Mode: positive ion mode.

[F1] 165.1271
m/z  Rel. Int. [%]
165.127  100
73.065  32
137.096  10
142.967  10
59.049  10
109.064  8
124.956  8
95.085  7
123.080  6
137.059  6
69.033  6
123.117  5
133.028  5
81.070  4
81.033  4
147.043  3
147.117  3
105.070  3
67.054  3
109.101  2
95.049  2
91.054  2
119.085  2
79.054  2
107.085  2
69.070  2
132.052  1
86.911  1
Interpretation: Ion formula C11H17O+; adduct and structure open. Confidence 1.00. Eluted at 9.6 min.
Assigned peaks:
m/z 165.127 C11H17O+ (precursor)
m/z 147.117 C11H15+ loss of H2O
m/z 137.096 C9H13O+ loss of C2H4
m/z 123.117 C9H15+ loss of C2H2O
m/z 123.080 C8H11O+ loss of C3H6
m/z 119.085 C9H11+ loss of C2H6O
m/z 109.101 C8H13+ loss of C3H4O
m/z 109.064 C7H9O+ loss of C4H8
m/z 107.085 C8H11+ loss of C3H6O
m/z 105.070 C8H9+ loss of C3H8O
m/z 95.085 C7H11+ loss of C4H6O
m/z 95.049 C6H7O+ loss of C5H10
m/z 91.054 C7H7+ loss of C4H10O
m/z 81.070 C6H9+ loss of C5H8O
m/z 81.033 C5H5O+ loss of C6H12
m/z 79.054 C6H7+ loss of C5H10O
m/z 73.065 C4H9O+ loss of C7H8
m/z 69.070 C5H9+ loss of C6H8O
m/z 69.033 C4H5O+ loss of C7H12
m/z 67.054 C5H7+ loss of C6H10O
m/z 59.049 C3H7O+

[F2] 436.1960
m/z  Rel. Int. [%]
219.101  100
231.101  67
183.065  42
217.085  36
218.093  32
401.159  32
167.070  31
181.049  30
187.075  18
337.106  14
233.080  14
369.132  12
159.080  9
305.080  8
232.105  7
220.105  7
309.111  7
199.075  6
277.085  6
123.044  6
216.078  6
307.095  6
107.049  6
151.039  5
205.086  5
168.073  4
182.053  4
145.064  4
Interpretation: Likely formula C22H26O8 ([M+NH4]+, ion C22H30NO8+). Confidence 1.00. Eluted at 9.4 min.
Assigned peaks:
m/z 401.159 C22H25O7+ loss of H2O + NH3
m/z 369.132 C21H21O6+ loss of CH9NO2
m/z 337.106 C20H17O5+ loss of C2H13NO3
m/z 309.111 C19H17O4+
m/z 307.095 C19H15O4+
m/z 305.080 C19H13O4+
m/z 233.080 C13H13O4+
m/z 231.101 C14H15O3+
m/z 219.101 C13H15O3+
m/z 218.093 C13H14O3+•
m/z 217.085 C13H13O3+
m/z 205.086 C12H13O3+
m/z 199.075 C13H11O2+
m/z 187.075 C12H11O2+
m/z 183.065 C9H11O4+
m/z 181.049 C9H9O4+
m/z 167.070 C9H11O3+
m/z 159.080 C11H11O+
m/z 151.039 C8H7O3+
m/z 123.044 C7H7O2+
m/z 107.049 C7H7O+

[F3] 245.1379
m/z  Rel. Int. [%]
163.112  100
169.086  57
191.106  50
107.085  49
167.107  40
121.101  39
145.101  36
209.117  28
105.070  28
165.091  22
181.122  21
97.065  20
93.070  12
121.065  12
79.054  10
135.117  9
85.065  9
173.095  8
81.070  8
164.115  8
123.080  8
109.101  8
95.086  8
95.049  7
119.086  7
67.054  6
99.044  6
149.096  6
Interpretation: Likely formula C12H20O5 ([M+H]+, ion C12H21O5+). Confidence 0.91. Eluted at 9.3 min.
Assigned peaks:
m/z 209.117 C12H17O3+ loss of 2 H2O
m/z 191.106 C12H15O2+ loss of 3 H2O
m/z 181.122 C11H17O2+ loss of CH2O2 + H2O
m/z 173.095 C12H13O+ loss of H8O4
m/z 169.086 C9H13O3+ loss of C3H8O2
m/z 167.107 C10H15O2+ loss of C2H6O3
m/z 165.091 C10H13O2+ loss of C2H8O3
m/z 163.112 C11H15O+ loss of CH6O4
m/z 149.096 C10H13O+ loss of C2H8O4
m/z 145.101 C11H13+
m/z 135.117 C10H15+
m/z 123.080 C8H11O+
m/z 121.101 C9H13+
m/z 121.065 C8H9O+
m/z 119.086 C9H11+
m/z 109.101 C8H13+
m/z 107.085 C8H11+
m/z 105.070 C8H9+
m/z 99.044 C5H7O2+
m/z 97.065 C6H9O+
m/z 95.086 C7H11+
m/z 95.049 C6H7O+
m/z 93.070 C7H9+
m/z 85.065 C5H9O+
m/z 81.070 C6H9+
m/z 79.054 C6H7+
m/z 67.054 C5H7+

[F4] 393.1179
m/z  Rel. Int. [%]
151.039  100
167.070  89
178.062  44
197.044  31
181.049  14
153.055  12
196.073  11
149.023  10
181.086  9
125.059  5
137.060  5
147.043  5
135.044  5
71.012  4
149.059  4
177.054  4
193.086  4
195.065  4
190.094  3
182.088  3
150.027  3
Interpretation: Likely formula C19H20O9 ([M+H]+, ion C19H21O9+). Confidence 0.92. Eluted at 9.5 min.
Assigned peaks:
m/z 197.044 C9H9O5+
m/z 196.073 C10H12O4+•
m/z 195.065 C10H11O4+
m/z 193.086 C11H13O3+
m/z 181.086 C10H13O3+
m/z 181.049 C9H9O4+
m/z 178.062 C10H10O3+•
m/z 177.054 C10H9O3+
m/z 167.070 C9H11O3+
m/z 153.055 C8H9O3+
m/z 151.039 C8H7O3+
m/z 149.059 C9H9O2+
m/z 149.023 C8H5O3+
m/z 147.043 C9H7O2+
m/z 137.060 C8H9O2+
m/z 135.044 C8H7O2+
m/z 125.059 C7H9O2+
m/z 71.012 C3H3O2+

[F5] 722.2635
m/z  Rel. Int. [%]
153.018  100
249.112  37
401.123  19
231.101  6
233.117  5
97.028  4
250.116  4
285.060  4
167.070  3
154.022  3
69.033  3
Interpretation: Likely formula C34H40O16 ([M+NH4]+, ion C34H44NO16+). Confidence 0.99. Eluted at 9.3 min.
Assigned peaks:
m/z 401.123 C21H21O8+
m/z 249.112 C14H17O4+
m/z 233.117 C14H17O3+
m/z 231.101 C14H15O3+
m/z 153.018 C7H5O4+

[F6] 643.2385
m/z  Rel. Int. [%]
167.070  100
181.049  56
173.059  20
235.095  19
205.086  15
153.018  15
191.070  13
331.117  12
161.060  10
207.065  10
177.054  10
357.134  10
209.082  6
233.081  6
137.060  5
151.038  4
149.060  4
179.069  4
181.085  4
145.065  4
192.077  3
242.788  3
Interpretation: Ion formula C33H39O13+; adduct and structure open. Confidence 1.00. Eluted at 9.5 min.
Assigned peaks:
m/z 357.134 C20H21O6+
m/z 331.117 C18H19O6+
m/z 235.095 C13H15O4+
m/z 233.081 C13H13O4+
m/z 209.082 C11H13O4+
m/z 207.065 C11H11O4+
m/z 205.086 C12H13O3+
m/z 191.070 C11H11O3+
m/z 181.049 C9H9O4+
m/z 177.054 C10H9O3+
m/z 173.059 C11H9O2+
m/z 167.070 C9H11O3+
m/z 161.060 C10H9O2+
m/z 153.018 C7H5O4+
m/z 151.038 C8H7O3+
m/z 137.060 C8H9O2+

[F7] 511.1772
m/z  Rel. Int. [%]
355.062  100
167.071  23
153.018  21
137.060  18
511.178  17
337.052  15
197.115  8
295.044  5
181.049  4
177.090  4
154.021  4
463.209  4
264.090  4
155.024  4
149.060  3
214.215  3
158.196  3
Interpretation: Likely formula C22H32O12 ([M+Na]+, ion C22H32NaO12+). Confidence 0.95. Eluted at 9.3 min.
Assigned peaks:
m/z 511.178 C22H32NaO12+ (precursor)
m/z 355.062 C13H16NaO10+
m/z 337.052 C13H14NaO9+
m/z 197.115 C9H18NaO3+
m/z 181.049 C9H9O4+
m/z 177.090 C11H13O2+
m/z 167.071 C9H11O3+
m/z 153.018 C7H5O4+
m/z 137.060 C8H9O2+
Structure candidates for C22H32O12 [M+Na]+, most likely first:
CCCCC(OC1OC(COC(=O)c2cc(O)c(O)c(O)c2)C(O)C(O)C1O)C(C)CC(=O)O (50%)
other (50%)

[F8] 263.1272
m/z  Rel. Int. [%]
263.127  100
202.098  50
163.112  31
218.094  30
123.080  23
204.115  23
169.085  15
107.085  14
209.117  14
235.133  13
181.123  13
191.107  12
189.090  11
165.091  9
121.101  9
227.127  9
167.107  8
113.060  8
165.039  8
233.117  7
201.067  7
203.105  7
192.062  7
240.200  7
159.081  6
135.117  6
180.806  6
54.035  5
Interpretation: Ion formula C15H19O4+; adduct and structure open. Confidence 0.97. Eluted at 9.4 min.
Assigned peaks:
m/z 263.127 C15H19O4+ (precursor)
m/z 235.133 C14H19O3+ loss of CO
m/z 233.117 C14H17O3+ loss of CH2O
m/z 218.094 C13H14O3+•
m/z 209.117 C12H17O3+ loss of C3H2O
m/z 204.115 C13H16O2+•
m/z 202.098 C13H14O2+•
m/z 191.107 C12H15O2+ loss of C3H4O2
m/z 189.090 C12H13O2+ loss of C3H6O2
m/z 181.123 C11H17O2+ loss of C4H2O2
m/z 169.085 C9H13O3+ loss of C6H6O
m/z 167.107 C10H15O2+ loss of C5H4O2
m/z 165.091 C10H13O2+ loss of C5H6O2
m/z 163.112 C11H15O+
m/z 159.081 C11H11O+
m/z 135.117 C10H15+
m/z 123.080 C8H11O+
m/z 121.101 C9H13+
m/z 113.060 C6H9O2+
m/z 107.085 C8H11+
Structure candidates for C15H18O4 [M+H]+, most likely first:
COc1cc2c(cc1OC)C1(CCCC1)C(=O)OC2 (15%)
COc1cc2c(cc1OC)C1(C)CCC(=O)C(C2)O1 (4%)
other (81%)

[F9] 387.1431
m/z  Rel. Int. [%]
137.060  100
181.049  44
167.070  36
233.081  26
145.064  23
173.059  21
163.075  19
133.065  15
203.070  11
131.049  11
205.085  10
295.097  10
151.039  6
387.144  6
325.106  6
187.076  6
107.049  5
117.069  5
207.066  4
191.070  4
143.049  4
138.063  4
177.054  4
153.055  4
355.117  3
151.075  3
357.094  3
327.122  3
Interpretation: Ion formula C21H23O7+; adduct and structure open. Confidence 1.00. Eluted at 9.5 min.
Assigned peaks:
m/z 387.144 C21H23O7+ (precursor)
m/z 325.106 C19H17O5+ loss of C2H6O2
m/z 295.097 C18H15O4+ loss of C3H8O3
m/z 233.081 C13H13O4+
m/z 207.066 C11H11O4+
m/z 205.085 C12H13O3+
m/z 203.070 C12H11O3+
m/z 191.070 C11H11O3+
m/z 187.076 C12H11O2+
m/z 181.049 C9H9O4+
m/z 173.059 C11H9O2+
m/z 167.070 C9H11O3+
m/z 163.075 C10H11O2+
m/z 151.039 C8H7O3+
m/z 145.064 C10H9O+
m/z 143.049 C10H7O+
m/z 137.060 C8H9O2+
m/z 133.065 C9H9O+
m/z 131.049 C9H7O+
m/z 117.069 C9H9+
m/z 107.049 C7H7O+

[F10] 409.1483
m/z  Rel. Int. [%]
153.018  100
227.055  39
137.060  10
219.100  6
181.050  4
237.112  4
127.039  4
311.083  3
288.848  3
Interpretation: Likely formula C20H24O9 ([M+H]+, ion C20H25O9+). Confidence 0.97. Eluted at 9.4 min.
Assigned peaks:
m/z 227.055 C10H11O6+
m/z 219.100 C13H15O3+
m/z 181.050 C9H9O4+
m/z 153.018 C7H5O4+
m/z 137.060 C8H9O2+
Structure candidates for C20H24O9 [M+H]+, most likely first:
COc1cc(CCCO)ccc1OC(CO)COC(=O)c1cc(O)c(O)c(O)c1 (in silico) (10%)
other (90%)

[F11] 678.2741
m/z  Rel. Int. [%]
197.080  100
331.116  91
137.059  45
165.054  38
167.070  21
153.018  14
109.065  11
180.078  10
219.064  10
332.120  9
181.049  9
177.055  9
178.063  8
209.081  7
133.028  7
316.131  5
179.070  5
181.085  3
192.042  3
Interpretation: Likely formula C33H40O14 ([M+NH4]+, ion C33H44NO14+). Confidence 0.96. Eluted at 9.4 min.
Assigned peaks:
m/z 331.116 C18H19O6+
m/z 316.131 C21H18NO2+
m/z 219.064 C12H11O4+
m/z 209.081 C11H13O4+
m/z 197.080 C10H13O4+
m/z 181.049 C9H9O4+
m/z 179.070 C10H11O3+
m/z 177.055 C10H9O3+
m/z 167.070 C9H11O3+
m/z 165.054 C9H9O3+
m/z 153.018 C7H5O4+
m/z 137.059 C8H9O2+
m/z 133.028 C8H5O2+
m/z 109.065 C7H9O+

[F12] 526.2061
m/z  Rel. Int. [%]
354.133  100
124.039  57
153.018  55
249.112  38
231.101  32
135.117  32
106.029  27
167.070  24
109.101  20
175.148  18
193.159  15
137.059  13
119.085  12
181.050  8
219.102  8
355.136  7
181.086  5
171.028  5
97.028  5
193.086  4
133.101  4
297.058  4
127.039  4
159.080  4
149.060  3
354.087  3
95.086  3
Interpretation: Likely formula C28H31NO9 ([M+H]+, ion C28H32NO9+). Confidence 0.96. Eluted at 9.5 min.
Assigned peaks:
m/z 354.133 C20H20NO5+
m/z 249.112 C14H17O4+
m/z 231.101 C14H15O3+
m/z 219.102 C13H15O3+
m/z 193.159 C13H21O+
m/z 193.086 C11H13O3+
m/z 181.086 C10H13O3+
m/z 181.050 C9H9O4+
m/z 175.148 C13H19+
m/z 171.028 C7H7O5+
m/z 167.070 C9H11O3+
m/z 153.018 C7H5O4+
m/z 137.059 C8H9O2+
m/z 135.117 C10H15+
m/z 124.039 C6H6NO2+
m/z 119.085 C9H11+
m/z 109.101 C8H13+
m/z 106.029 C6H4NO+
m/z 97.028 C5H5O2+

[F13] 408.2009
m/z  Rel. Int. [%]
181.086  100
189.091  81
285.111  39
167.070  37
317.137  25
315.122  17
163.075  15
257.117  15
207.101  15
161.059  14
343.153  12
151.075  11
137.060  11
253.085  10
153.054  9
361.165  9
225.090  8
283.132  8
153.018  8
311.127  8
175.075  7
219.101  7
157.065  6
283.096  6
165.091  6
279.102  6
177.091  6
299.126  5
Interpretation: Likely formula C21H26O7 ([M+NH4]+, ion C21H30NO7+). Confidence 0.97. Eluted at 9.5 min.
Assigned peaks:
m/z 361.165 C20H25O6+ loss of CH5NO
m/z 343.153 C20H23O5+ loss of CH7NO2
m/z 317.137 C18H21O5+ loss of C3H9NO2
m/z 315.122 C18H19O5+ loss of C3H11NO2
m/z 311.127 C19H19O4+ loss of C2H11NO3
m/z 299.126 C18H19O4+
m/z 283.132 C18H19O3+
m/z 279.102 C18H15O3+
m/z 257.117 C16H17O3+
m/z 219.101 C13H15O3+
m/z 207.101 C12H15O3+
m/z 189.091 C12H13O2+
m/z 181.086 C10H13O3+
m/z 177.091 C11H13O2+
m/z 175.075 C11H11O2+
m/z 167.070 C9H11O3+
m/z 165.091 C10H13O2+
m/z 163.075 C10H11O2+
m/z 161.059 C10H9O2+
m/z 157.065 C11H9O+
m/z 153.054 C8H9O3+
m/z 153.018 C7H5O4+
m/z 151.075 C9H11O2+
m/z 137.060 C8H9O2+

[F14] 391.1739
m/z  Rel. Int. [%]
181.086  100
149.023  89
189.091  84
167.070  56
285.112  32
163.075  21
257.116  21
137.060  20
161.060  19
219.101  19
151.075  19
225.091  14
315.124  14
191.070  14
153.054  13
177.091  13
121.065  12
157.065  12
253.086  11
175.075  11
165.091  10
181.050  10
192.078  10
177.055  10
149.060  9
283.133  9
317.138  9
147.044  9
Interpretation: Likely formula C21H26O7 ([M+H]+, ion C21H27O7+). Confidence 0.97. Eluted at 9.5 min.
Assigned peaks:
m/z 317.138 C18H21O5+ loss of C3H6O2
m/z 315.124 C18H19O5+ loss of C3H8O2
m/z 285.112 C17H17O4+
m/z 283.133 C18H19O3+
m/z 257.116 C16H17O3+
m/z 225.091 C15H13O2+
m/z 219.101 C13H15O3+
m/z 191.070 C11H11O3+
m/z 189.091 C12H13O2+
m/z 181.086 C10H13O3+
m/z 181.050 C9H9O4+
m/z 177.091 C11H13O2+
m/z 177.055 C10H9O3+
m/z 175.075 C11H11O2+
m/z 167.070 C9H11O3+
m/z 165.091 C10H13O2+
m/z 163.075 C10H11O2+
m/z 161.060 C10H9O2+
m/z 157.065 C11H9O+
m/z 153.054 C8H9O3+
m/z 151.075 C9H11O2+
m/z 149.060 C9H9O2+
m/z 149.023 C8H5O3+
m/z 147.044 C9H7O2+
m/z 137.060 C8H9O2+
m/z 121.065 C8H9O+

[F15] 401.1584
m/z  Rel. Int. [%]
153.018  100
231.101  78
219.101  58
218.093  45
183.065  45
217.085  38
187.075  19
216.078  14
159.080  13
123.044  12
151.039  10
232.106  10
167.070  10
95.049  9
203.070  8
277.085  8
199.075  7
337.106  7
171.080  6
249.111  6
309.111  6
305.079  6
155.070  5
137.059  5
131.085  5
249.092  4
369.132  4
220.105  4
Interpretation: Ion formula C22H25O7+; adduct and structure open. Confidence 1.00. Eluted at 9.4 min.
Assigned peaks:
m/z 369.132 C21H21O6+ loss of CH4O
m/z 337.106 C20H17O5+ loss of C2H8O2
m/z 309.111 C19H17O4+ loss of C3H8O3
m/z 305.079 C19H13O4+ loss of C3H12O3
m/z 249.111 C14H17O4+
m/z 249.092 C17H13O2+
m/z 231.101 C14H15O3+
m/z 219.101 C13H15O3+
m/z 218.093 C13H14O3+•
m/z 217.085 C13H13O3+
m/z 216.078 C13H12O3+•
m/z 203.070 C12H11O3+
m/z 199.075 C13H11O2+
m/z 187.075 C12H11O2+
m/z 183.065 C9H11O4+
m/z 171.080 C12H11O+
m/z 167.070 C9H11O3+
m/z 159.080 C11H11O+
m/z 155.070 C8H11O3+
m/z 153.018 C7H5O4+
m/z 151.039 C8H7O3+
m/z 137.059 C8H9O2+
m/z 131.085 C10H11+
m/z 123.044 C7H7O2+
m/z 95.049 C6H7O+
Structure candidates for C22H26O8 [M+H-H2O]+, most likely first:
COc1cc2c(c(OC)c1O)C1c3c(cc(OC)c(O)c3OC)OCC(C2)C1CO (7%)
syringaresinol, COc1cc(C2OCC3C(c4cc(OC)c(O)c(OC)c4)OCC23)cc(OC)c1O (5%)
other (88%)

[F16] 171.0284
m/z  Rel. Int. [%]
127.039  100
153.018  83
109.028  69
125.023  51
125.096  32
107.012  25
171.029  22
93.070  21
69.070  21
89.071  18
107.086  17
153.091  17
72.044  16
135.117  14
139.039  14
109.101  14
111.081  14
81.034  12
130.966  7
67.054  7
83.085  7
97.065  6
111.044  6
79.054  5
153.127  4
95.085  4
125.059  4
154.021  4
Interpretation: Ion formula C7H7O5+; adduct and structure open. May be an in-source fragment. Confidence 1.00. Eluted at 9.3 min.
Assigned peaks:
m/z 171.029 C7H7O5+ (precursor)
m/z 153.018 C7H5O4+ loss of H2O
m/z 127.039 C6H7O3+ loss of CO2
m/z 125.023 C6H5O3+ loss of CH2O2
m/z 109.028 C6H5O2+ loss of CH2O3
m/z 81.034 C5H5O+ loss of C2H2O4

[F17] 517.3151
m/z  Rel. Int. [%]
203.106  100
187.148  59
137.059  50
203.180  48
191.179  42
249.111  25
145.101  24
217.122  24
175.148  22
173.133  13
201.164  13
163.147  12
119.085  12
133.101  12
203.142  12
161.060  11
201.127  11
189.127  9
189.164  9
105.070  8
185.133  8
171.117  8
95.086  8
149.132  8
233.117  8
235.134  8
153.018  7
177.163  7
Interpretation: Ion formula C30H45O7+; adduct and structure open. Confidence 0.99. Eluted at 9.3 min.
Assigned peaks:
m/z 249.111 C14H17O4+
m/z 235.134 C14H19O3+
m/z 233.117 C14H17O3+
m/z 217.122 C14H17O2+
m/z 203.180 C15H23+
m/z 203.142 C14H19O+
m/z 203.106 C13H15O2+
m/z 201.164 C15H21+
m/z 201.127 C14H17O+
m/z 191.179 C14H23+
m/z 189.164 C14H21+
m/z 189.127 C13H17O+
m/z 187.148 C14H19+
m/z 185.133 C14H17+
m/z 177.163 C13H21+
m/z 175.148 C13H19+
m/z 173.133 C13H17+
m/z 171.117 C13H15+
m/z 163.147 C12H19+
m/z 161.060 C10H9O2+
m/z 153.018 C7H5O4+
m/z 149.132 C11H17+
m/z 145.101 C11H13+
m/z 137.059 C8H9O2+
m/z 133.101 C10H13+
m/z 119.085 C9H11+
m/z 105.070 C8H9+
m/z 95.086 C7H11+

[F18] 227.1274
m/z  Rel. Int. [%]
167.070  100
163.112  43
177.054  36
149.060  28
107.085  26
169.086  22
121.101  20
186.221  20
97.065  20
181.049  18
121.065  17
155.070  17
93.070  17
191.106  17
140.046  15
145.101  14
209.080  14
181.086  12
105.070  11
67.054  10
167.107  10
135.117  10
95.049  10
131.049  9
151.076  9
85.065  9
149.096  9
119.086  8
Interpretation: Likely formula C12H18O4 ([M+H]+, ion C12H19O4+). Confidence 0.98. Eluted at 9.3 min.
Assigned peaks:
m/z 191.106 C12H15O2+ loss of 2 H2O
m/z 181.086 C10H13O3+ loss of C2H6O
m/z 169.086 C9H13O3+ loss of C3H6O
m/z 167.107 C10H15O2+ loss of C2H4O2
m/z 167.070 C9H11O3+ loss of C3H8O
m/z 163.112 C11H15O+ loss of CH2O2 + H2O
m/z 155.070 C8H11O3+ loss of C4H8O
m/z 151.076 C9H11O2+ loss of C3H8O2
m/z 149.096 C10H13O+ loss of C2H6O3
m/z 149.060 C9H9O2+ loss of C3H10O2
m/z 145.101 C11H13+ loss of CH6O4
m/z 140.046 C7H8O3+•
m/z 135.117 C10H15+ loss of C2H4O4
m/z 131.049 C9H7O+ loss of C3H12O3
m/z 121.101 C9H13+
m/z 121.065 C8H9O+
m/z 119.086 C9H11+
m/z 107.085 C8H11+
m/z 105.070 C8H9+
m/z 97.065 C6H9O+
m/z 95.049 C6H7O+
m/z 93.070 C7H9+
m/z 85.065 C5H9O+
m/z 67.054 C5H7+

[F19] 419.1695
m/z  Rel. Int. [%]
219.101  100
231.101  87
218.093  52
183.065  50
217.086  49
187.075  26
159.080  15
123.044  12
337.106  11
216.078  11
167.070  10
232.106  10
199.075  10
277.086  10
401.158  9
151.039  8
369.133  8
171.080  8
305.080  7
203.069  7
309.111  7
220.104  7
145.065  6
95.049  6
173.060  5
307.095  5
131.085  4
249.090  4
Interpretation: Likely formula C22H26O8 ([M+H]+, ion C22H27O8+). Confidence 0.92. Eluted at 9.4 min.
Assigned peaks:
m/z 401.158 C22H25O7+ loss of H2O
m/z 369.133 C21H21O6+ loss of CH6O2
m/z 337.106 C20H17O5+ loss of C2H10O3
m/z 309.111 C19H17O4+
m/z 307.095 C19H15O4+
m/z 305.080 C19H13O4+
m/z 231.101 C14H15O3+
m/z 219.101 C13H15O3+
m/z 218.093 C13H14O3+•
m/z 217.086 C13H13O3+
m/z 216.078 C13H12O3+•
m/z 203.069 C12H11O3+
m/z 199.075 C13H11O2+
m/z 187.075 C12H11O2+
m/z 183.065 C9H11O4+
m/z 173.060 C11H9O2+
m/z 171.080 C12H11O+
m/z 167.070 C9H11O3+
m/z 159.080 C11H11O+
m/z 151.039 C8H7O3+
m/z 145.065 C10H9O+
m/z 131.085 C10H11+
m/z 123.044 C7H7O2+
m/z 95.049 C6H7O+
Structure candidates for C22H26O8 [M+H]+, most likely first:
syringaresinol, COc1cc(C2OCC3C(c4cc(OC)c(O)c(OC)c4)OCC23)cc(OC)c1O (30%)
COc1cc2c(c(OC)c1O)C1c3c(cc(OC)c(O)c3OC)OCC(C2)C1CO (8%)
COc1cc2c(c(OC)c1O)OCC1Cc3cc(OC)c(O)c(OC)c3C2C1CO (4%)
other (58%)

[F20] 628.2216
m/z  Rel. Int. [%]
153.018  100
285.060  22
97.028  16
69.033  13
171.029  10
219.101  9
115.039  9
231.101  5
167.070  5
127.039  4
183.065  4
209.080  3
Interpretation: Likely formula C28H34O15 ([M+NH4]+, ion C28H38NO15+). Confidence 0.99. Eluted at 9.4 min.
Assigned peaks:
m/z 285.060 C12H13O8+
m/z 231.101 C14H15O3+
m/z 219.101 C13H15O3+
m/z 171.029 C7H7O5+
m/z 167.070 C9H11O3+
m/z 153.018 C7H5O4+
m/z 127.039 C6H7O3+
m/z 115.039 C5H7O3+
m/z 97.028 C5H5O2+
m/z 69.033 C4H5O+

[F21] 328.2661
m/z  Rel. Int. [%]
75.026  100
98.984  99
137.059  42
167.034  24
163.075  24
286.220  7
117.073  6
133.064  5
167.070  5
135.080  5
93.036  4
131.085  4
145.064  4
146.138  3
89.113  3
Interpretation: Unassigned. Eluted at 9.6 min.

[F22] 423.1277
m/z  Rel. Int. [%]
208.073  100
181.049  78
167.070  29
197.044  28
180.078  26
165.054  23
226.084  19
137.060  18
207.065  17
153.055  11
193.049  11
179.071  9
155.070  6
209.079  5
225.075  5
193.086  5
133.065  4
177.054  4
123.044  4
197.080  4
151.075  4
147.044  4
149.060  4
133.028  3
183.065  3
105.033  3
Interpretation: Likely formula C20H22O10 ([M+H]+, ion C20H23O10+). Confidence 0.97. Eluted at 9.5 min.
Assigned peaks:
m/z 226.084 C11H14O5+•
m/z 225.075 C11H13O5+
m/z 208.073 C11H12O4+•
m/z 207.065 C11H11O4+
m/z 197.044 C9H9O5+
m/z 193.086 C11H13O3+
m/z 193.049 C10H9O4+
m/z 181.049 C9H9O4+
m/z 180.078 C10H12O3+•
m/z 179.071 C10H11O3+
m/z 177.054 C10H9O3+
m/z 167.070 C9H11O3+
m/z 165.054 C9H9O3+
m/z 155.070 C8H11O3+
m/z 153.055 C8H9O3+
m/z 137.060 C8H9O2+
m/z 133.065 C9H9O+
m/z 123.044 C7H7O2+
Structure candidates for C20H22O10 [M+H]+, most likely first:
COc1cc(C(=O)C(CO)Oc2c(OC)cc(C(=O)O)cc2OC)cc(OC)c1O (47%)
other (53%)

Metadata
Organisms in the study include: Bacteria, Fungi
Instrument: Q Exactive Plus
Method: reverse phase LC-MS/MS, Q Exactive Plus
Extract: 50% methanol soak
Material: wood shavings extract
Data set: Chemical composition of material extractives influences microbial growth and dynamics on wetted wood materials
